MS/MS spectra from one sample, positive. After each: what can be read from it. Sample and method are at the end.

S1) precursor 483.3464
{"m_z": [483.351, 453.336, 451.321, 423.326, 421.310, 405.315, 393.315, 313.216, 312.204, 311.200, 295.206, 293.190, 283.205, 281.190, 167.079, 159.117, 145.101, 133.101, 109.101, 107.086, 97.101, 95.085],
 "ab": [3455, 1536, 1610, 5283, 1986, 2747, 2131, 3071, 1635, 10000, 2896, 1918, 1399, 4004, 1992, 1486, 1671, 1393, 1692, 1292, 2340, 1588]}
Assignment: Ion formula C31H47O4+; adduct and structure open. Estimated probability 0.95. It comes off at 7.7 min.
Annotated peaks: 483.351 C31H47O4+ (precursor) | 453.336 C30H45O3+ (CH2O lost) | 451.321 C30H43O3+ (CH4O lost) | 423.326 C29H43O2+ (C2H4O2 lost) | 421.310 C29H41O2+ (C2H6O2 lost) | 405.315 C29H41O+ (C2H6O3 lost) | 393.315 C28H41O+ (C3H6O3 lost) | 313.216 C21H29O2+ (C10H18O2 lost) | 311.200 C21H27O2+ (C10H20O2 lost) | 295.206 C21H27O+ (C10H20O3 lost) | 293.190 C21H25O+ (C10H22O3 lost) | 283.205 C20H27O+ | 281.190 C20H25O+ | 159.117 C12H15+ | 145.101 C11H13+ | 133.101 C10H13+ | 109.101 C8H13+ | 107.086 C8H11+ | 97.101 C7H13+ | 95.085 C7H11+

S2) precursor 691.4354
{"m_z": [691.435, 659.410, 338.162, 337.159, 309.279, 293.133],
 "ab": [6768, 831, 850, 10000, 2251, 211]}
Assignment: No annotation. It comes off at 8.3 min.

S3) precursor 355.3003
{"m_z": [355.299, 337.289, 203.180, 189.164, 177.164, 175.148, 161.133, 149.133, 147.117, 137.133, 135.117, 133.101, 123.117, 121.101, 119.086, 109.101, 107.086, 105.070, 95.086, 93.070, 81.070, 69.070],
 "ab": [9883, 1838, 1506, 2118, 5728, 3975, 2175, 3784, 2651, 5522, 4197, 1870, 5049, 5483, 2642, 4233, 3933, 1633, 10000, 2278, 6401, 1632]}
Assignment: Level 3: related to the [M+H-H2O]+ ion of 24(S)-hydroxycholesterol, CC(C)C(O)CCC(C)C1CCC2C3CC=C4CC(O)CCC4(C)C3CCC12C, with -C2H6 (-30.0470 Da). That gives C25H39O+. The formula is firmer than the structure. It comes off at 8.0 min.
Annotated peaks: 355.299 C25H39O+ (precursor) | 337.289 C25H37+ (H2O lost) | 203.180 C15H23+ (C10H16O lost) | 189.164 C14H21+ (C11H18O lost) | 177.164 C13H21+ (C12H18O lost) | 175.148 C13H19+ (C12H20O lost) | 161.133 C12H17+ (C13H22O lost) | 149.133 C11H17+ | 147.117 C11H15+ | 137.133 C10H17+ | 135.117 C10H15+ | 133.101 C10H13+ | 123.117 C9H15+ | 121.101 C9H13+ | 119.086 C9H11+ | 109.101 C8H13+ | 107.086 C8H11+ | 105.070 C8H9+ | 95.086 C7H11+ | 93.070 C7H9+ | 81.070 C6H9+ | 69.070 C5H9+

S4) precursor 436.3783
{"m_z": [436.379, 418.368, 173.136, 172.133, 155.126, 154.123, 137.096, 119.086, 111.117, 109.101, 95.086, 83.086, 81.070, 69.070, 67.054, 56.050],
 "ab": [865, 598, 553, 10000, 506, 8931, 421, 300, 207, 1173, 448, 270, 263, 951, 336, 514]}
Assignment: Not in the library, but it fragments like FA 18:1 amide of gamma-aminobutyric acid offset by +68.0626 = +C5H8. Formula C27H49NO3, [M+H]+. The link is tentative. It comes off at 8.5 min.
Annotated peaks: 436.379 C27H50NO3+ (precursor) | 172.133 C9H18NO2+ | 154.123 C9H16NO+ | 137.096 C9H13O+ | 109.101 C8H13+ | 95.086 C7H11+ | 83.086 C6H11+ | 81.070 C6H9+ | 69.070 C5H9+ | 67.054 C5H7+

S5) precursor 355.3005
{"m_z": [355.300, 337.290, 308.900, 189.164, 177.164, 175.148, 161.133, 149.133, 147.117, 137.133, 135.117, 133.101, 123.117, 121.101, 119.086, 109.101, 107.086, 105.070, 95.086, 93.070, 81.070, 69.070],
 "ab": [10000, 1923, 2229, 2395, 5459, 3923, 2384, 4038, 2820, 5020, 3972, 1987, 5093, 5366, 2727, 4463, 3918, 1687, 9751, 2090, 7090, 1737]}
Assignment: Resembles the [M+H-H2O]+ spectrum of 24(S)-hydroxycholesterol (CC(C)C(O)CCC(C)C1CCC2C3CC=C4CC(O)CCC4(C)C3CCC12C, m/z 385.3465); the precursor differs by -C2H6. Ion formula C25H39O+. The scaffold is a hypothesis. It comes off at 8.7 min.
Annotated peaks: 355.300 C25H39O+ (precursor) | 337.290 C25H37+ (H2O lost) | 189.164 C14H21+ (C11H18O lost) | 177.164 C13H21+ (C12H18O lost) | 175.148 C13H19+ (C12H20O lost) | 161.133 C12H17+ (C13H22O lost) | 149.133 C11H17+ | 147.117 C11H15+ | 137.133 C10H17+ | 135.117 C10H15+ | 133.101 C10H13+ | 123.117 C9H15+ | 121.101 C9H13+ | 119.086 C9H11+ | 109.101 C8H13+ | 107.086 C8H11+ | 105.070 C8H9+ | 95.086 C7H11+ | 93.070 C7H9+ | 81.070 C6H9+ | 69.070 C5H9+

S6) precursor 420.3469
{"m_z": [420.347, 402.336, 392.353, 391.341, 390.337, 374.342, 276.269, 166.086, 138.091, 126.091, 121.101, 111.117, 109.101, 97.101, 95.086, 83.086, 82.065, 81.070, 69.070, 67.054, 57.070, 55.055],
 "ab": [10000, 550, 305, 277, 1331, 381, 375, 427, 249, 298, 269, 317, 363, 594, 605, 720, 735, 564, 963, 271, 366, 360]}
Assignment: Best ion formula, uncertain: C26H46NO3+. Estimated probability 0.87. It comes off at 8.7 min.
Annotated peaks: 420.347 C26H46NO3+ (precursor) | 402.336 C26H44NO2+ (H2O lost) | 392.353 C25H46NO2+ (CO lost) | 390.337 C25H44NO2+ (CH2O lost) | 374.342 C25H44NO+ (CH2O2 lost) | 276.269 C19H34N+ (C7H12O3 lost) | 166.086 C9H12NO2+ | 138.091 C8H12NO+ | 126.091 C7H12NO+ | 121.101 C9H13+ | 111.117 C8H15+ | 109.101 C8H13+ | 97.101 C7H13+ | 95.086 C7H11+ | 83.086 C6H11+ | 82.065 C5H8N+ | 81.070 C6H9+ | 69.070 C5H9+ | 67.054 C5H7+ | 57.070 C4H9+ | 55.055 C4H7+

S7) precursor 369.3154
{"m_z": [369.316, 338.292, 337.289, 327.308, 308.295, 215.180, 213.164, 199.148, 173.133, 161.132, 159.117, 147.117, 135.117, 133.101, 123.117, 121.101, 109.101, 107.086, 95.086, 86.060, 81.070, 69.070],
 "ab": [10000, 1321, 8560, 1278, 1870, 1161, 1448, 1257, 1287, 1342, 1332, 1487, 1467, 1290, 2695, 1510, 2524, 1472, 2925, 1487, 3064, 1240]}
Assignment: Ion formula C26H41O+; adduct and structure open. Estimated probability 0.97. It comes off at 8.5 min.
Annotated peaks: 369.316 C26H41O+ (precursor) | 337.289 C25H37+ (CH4O lost) | 215.180 C16H23+ (C10H18O lost) | 213.164 C16H21+ (C10H20O lost) | 199.148 C15H19+ (C11H22O lost) | 173.133 C13H17+ (C13H24O lost) | 161.132 C12H17+ | 159.117 C12H15+ | 147.117 C11H15+ | 135.117 C10H15+ | 133.101 C10H13+ | 123.117 C9H15+ | 121.101 C9H13+ | 109.101 C8H13+ | 107.086 C8H11+ | 95.086 C7H11+ | 81.070 C6H9+ | 69.070 C5H9+

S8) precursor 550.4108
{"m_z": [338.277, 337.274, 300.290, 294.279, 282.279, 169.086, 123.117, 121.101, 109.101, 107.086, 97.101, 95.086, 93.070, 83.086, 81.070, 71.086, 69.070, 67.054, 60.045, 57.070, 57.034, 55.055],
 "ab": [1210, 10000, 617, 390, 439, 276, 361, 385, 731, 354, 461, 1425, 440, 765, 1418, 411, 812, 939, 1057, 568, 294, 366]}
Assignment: Precursor ion composition C32H56NO6+; no structure assigned. It comes off at 9.2 min.
Annotated peaks: 337.274 C21H37O3+ | 300.290 C18H38NO2+ | 282.279 C18H36NO+ | 109.101 C8H13+ | 97.101 C7H13+ | 95.086 C7H11+ | 93.070 C7H9+ | 83.086 C6H11+ | 81.070 C6H9+ | 71.086 C5H11+ | 69.070 C5H9+ | 67.054 C5H7+ | 57.070 C4H9+

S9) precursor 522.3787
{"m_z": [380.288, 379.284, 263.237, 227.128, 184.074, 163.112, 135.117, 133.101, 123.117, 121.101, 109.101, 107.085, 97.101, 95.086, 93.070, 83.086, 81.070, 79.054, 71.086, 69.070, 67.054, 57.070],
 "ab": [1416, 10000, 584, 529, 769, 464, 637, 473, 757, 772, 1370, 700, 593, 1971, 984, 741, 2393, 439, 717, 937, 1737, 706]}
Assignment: Best ion formula, uncertain: C30H52NO6+. Estimated probability 0.71. It comes off at 8.9 min.
Annotated peaks: 379.284 C23H39O4+ (C7H13NO2 lost) | 263.237 C18H31O+ | 227.128 C12H19O4+ | 163.112 C11H15O+ | 135.117 C10H15+ | 133.101 C10H13+ | 123.117 C9H15+ | 121.101 C9H13+ | 109.101 C8H13+ | 107.085 C8H11+ | 97.101 C7H13+ | 95.086 C7H11+ | 93.070 C7H9+ | 83.086 C6H11+ | 81.070 C6H9+ | 79.054 C6H7+ | 71.086 C5H11+ | 69.070 C5H9+ | 67.054 C5H7+ | 57.070 C4H9+

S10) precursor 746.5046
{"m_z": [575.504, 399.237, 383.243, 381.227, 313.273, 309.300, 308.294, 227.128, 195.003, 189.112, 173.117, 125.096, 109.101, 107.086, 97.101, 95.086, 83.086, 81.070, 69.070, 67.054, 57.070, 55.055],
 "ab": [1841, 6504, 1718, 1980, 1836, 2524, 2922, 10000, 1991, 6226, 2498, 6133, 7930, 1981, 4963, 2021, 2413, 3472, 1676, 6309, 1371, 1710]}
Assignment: Ion formula C39H72NO12+; adduct and structure open. Estimated probability 0.94. It comes off at 8.9 min.
Annotated peaks: 575.504 C37H67O4+ (C2H5NO8 lost) | 399.237 C21H35O7+ | 383.243 C21H35O6+ | 381.227 C21H33O6+ | 308.294 C20H38NO+ | 227.128 C12H19O4+ | 189.112 C9H17O4+ | 173.117 C9H17O3+ | 125.096 C8H13O+ | 109.101 C8H13+ | 107.086 C8H11+ | 97.101 C7H13+ | 95.086 C7H11+ | 83.086 C6H11+ | 81.070 C6H9+ | 69.070 C5H9+ | 67.054 C5H7+ | 57.070 C4H9+ | 55.055 C4H7+

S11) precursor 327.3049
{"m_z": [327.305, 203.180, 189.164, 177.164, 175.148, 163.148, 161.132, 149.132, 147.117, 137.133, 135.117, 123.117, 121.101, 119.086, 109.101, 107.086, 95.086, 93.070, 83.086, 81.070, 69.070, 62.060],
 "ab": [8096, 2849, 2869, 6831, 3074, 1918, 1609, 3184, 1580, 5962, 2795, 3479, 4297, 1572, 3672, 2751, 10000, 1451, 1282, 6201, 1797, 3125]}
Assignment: Ion formula C24H39+; adduct and structure open. Estimated probability 0.92. It comes off at 8.1 min.
Annotated peaks: 327.305 C24H39+ (precursor) | 203.180 C15H23+ (C9H16 lost) | 189.164 C14H21+ (C10H18 lost) | 177.164 C13H21+ (C11H18 lost) | 175.148 C13H19+ (C11H20 lost) | 163.148 C12H19+ (C12H20 lost) | 161.132 C12H17+ (C12H22 lost) | 149.132 C11H17+ (C13H22 lost) | 147.117 C11H15+ (C13H24 lost) | 137.133 C10H17+ (C14H22 lost) | 135.117 C10H15+ (C14H24 lost) | 123.117 C9H15+ | 121.101 C9H13+ | 119.086 C9H11+ | 109.101 C8H13+ | 107.086 C8H11+ | 95.086 C7H11+ | 93.070 C7H9+ | 83.086 C6H11+ | 81.070 C6H9+ | 69.070 C5H9+

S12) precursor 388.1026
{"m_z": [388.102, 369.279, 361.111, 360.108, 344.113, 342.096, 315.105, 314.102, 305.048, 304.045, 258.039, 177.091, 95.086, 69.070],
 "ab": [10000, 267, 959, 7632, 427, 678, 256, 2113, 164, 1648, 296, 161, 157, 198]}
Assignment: Best ion formula, uncertain: C19H18NO8+. Estimated probability 0.68. It comes off at 7.5 min.
Annotated peaks: 388.102 C19H18NO8+ (precursor) | 360.108 C18H18NO7+ (CO lost) | 344.113 C18H18NO6+ (CO2 lost) | 342.096 C18H16NO6+ (CH2O2 lost) | 314.102 C17H16NO5+ (C2H2O3 lost) | 304.045 C14H10NO7+ (C5H8O lost)

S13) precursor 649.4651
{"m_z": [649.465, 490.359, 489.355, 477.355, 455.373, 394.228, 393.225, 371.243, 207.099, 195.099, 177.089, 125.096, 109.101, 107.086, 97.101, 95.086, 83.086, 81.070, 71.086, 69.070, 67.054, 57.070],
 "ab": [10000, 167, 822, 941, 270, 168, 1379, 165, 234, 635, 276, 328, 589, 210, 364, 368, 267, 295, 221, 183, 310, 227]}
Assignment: Likely formula C36H66O8 ([M+Na]+, ion C36H66NaO8+). Estimated probability 0.93. It comes off at 9.6 min.
Annotated peaks: 649.465 C36H66NaO8+ (precursor) | 489.355 C28H50NaO5+ (C8H16O3 lost) | 477.355 C27H50NaO5+ (C9H16O3 lost) | 455.373 C27H51O5+ (C9H15NaO3 lost) | 393.225 C20H34NaO6+ | 371.243 C20H35O6+ | 207.099 C10H16NaO3+ | 195.099 C9H16NaO3+ | 177.089 C9H14NaO2+ | 125.096 C8H13O+ | 109.101 C8H13+ | 107.086 C8H11+ | 97.101 C7H13+ | 95.086 C7H11+ | 83.086 C6H11+ | 81.070 C6H9+ | 71.086 C5H11+ | 69.070 C5H9+ | 67.054 C5H7+ | 57.070 C4H9+

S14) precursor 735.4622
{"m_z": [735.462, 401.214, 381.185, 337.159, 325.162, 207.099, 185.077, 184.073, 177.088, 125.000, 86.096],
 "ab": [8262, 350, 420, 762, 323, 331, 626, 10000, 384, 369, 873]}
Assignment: No annotation. It comes off at 8.7 min.

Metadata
Organism: Alternaria
Instrument: Q Exactive
Study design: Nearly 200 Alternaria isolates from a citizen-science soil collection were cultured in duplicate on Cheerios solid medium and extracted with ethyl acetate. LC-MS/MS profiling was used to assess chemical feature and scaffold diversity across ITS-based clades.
Extract: ethyl acetate
Time: 3 weeks
Method: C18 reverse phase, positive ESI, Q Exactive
Material: fungal culture extract
Study: Chemical and Genetic Fungal Diversity
Keywords: LCMS, ALTERNARIA
